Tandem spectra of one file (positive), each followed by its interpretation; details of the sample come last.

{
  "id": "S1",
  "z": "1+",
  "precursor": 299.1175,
  "ms2": [[118.065, 46, "C8H8N+"], [130.065, 999, "C9H8N+"], [131.069, 95], [144.045, 158, "C9H6NO+"], [154.066, 334, "C11H8N+"], [155.069, 36], [182.060, 137, "C12H8NO+"], [186.091, 57], [224.039, 31], [240.233, 30], [242.050, 83], [244.112, 87, "C18H14N+"], [254.097, 78, "C19H12N+"], [255.099, 33], [256.100, 112, "C18H12N2+•"], [257.106, 42], [260.060, 60], [269.108, 79, "C19H13N2+"], [270.115, 62], [271.124, 615, "C19H15N2+"], [272.126, 138], [299.117, 49, "C20H15N2O+ (precursor)"]]
}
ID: Likely formula C20H14N2O ([M+H]+, ion C20H15N2O+). Class: Indoles and derivatives. Confidence 0.85. tR 996 s.
Possible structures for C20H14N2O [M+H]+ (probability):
O=C1Cc2c([nH]c3ccccc23)C=Cc2c1[nH]c1ccccc21 (in silico) (9%)
O=C1C(=Cc2c[nH]c3ccccc23)Cc2c1[nH]c1ccccc21 (in silico) (3%)
not listed (88%)

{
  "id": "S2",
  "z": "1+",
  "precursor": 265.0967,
  "ms2": [[93.034, 22], [118.065, 192, "C8H8N+"], [119.068, 22], [120.044, 544, "C7H6NO+"], [121.049, 30], [130.066, 214, "C9H8N+"], [131.069, 26], [137.024, 59], [146.060, 105, "C9H8NO+"], [148.040, 999, "C8H6NO2+"], [149.043, 86], [158.061, 25], [219.092, 23], [237.103, 101, "C15H13N2O+"], [246.080, 57], [247.087, 260, "C16H11N2O+"], [248.091, 43], [265.098, 321, "C16H13N2O2+ (precursor)"]]
}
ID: Likely formula C16H12N2O2 ([M+H]+, ion C16H13N2O2+). Confidence 0.95. tR 989 s.
Possible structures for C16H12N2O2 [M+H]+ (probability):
O=C1Nc2ccccc2C(=O)N2c3ccccc3CC12 (45%)
2-hydroxy-2-(1H-indol-3-yl)-1H-indol-3-one, O=C1c2ccccc2NC1(O)c1c[nH]c2ccccc12 (4%)
not listed (51%)

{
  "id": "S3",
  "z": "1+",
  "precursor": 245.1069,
  "ms2": [[70.065, 15], [72.081, 12], [84.961, 15], [97.991, 21], [118.065, 13], [120.081, 29], [130.066, 38, "C9H8N+"], [131.003, 27], [144.045, 210], [145.049, 28], [149.013, 15], [216.081, 19], [217.089, 235, "C16H11N+•"], [218.097, 590, "C16H12N+"], [219.100, 78], [225.065, 14], [243.092, 92], [245.108, 999, "C17H13N2+ (precursor)"]]
}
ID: Likely formula C17H12N2 ([M+H]+, ion C17H13N2+). Confidence 0.93. tR 971 s.

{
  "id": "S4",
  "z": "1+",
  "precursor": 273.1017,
  "ms2": [[217.089, 108, "C16H11N+•"], [218.097, 337, "C16H12N+"], [219.100, 54], [243.092, 37], [244.100, 33], [245.108, 999, "C17H13N2+"], [246.111, 186]]
}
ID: Best ion formula, uncertain: C18H13N2O+. Confidence 0.79. tR 970 s.

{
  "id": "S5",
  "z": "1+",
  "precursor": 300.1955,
  "ms2": [[130.066, 330, "C9H8N+"], [131.068, 39], [144.044, 43, "C9H6NO+"], [158.061, 999, "C10H8NO+"], [159.064, 109], [188.071, 34], [245.108, 39], [282.186, 47, "C19H24NO+"], [285.103, 20], [300.196, 224, "C19H26NO2+ (precursor)"]]
}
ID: The ion is C19H26NO2+. Confidence 0.99. tR 964 s.

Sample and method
Source: Pseudomonas putida
Acquired on: maXis
Preparation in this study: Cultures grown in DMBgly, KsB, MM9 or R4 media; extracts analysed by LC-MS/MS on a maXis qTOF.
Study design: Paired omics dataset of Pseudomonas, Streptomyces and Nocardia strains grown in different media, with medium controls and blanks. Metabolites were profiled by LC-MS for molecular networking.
Strain: BW11M1
Medium: DMBgly
Study: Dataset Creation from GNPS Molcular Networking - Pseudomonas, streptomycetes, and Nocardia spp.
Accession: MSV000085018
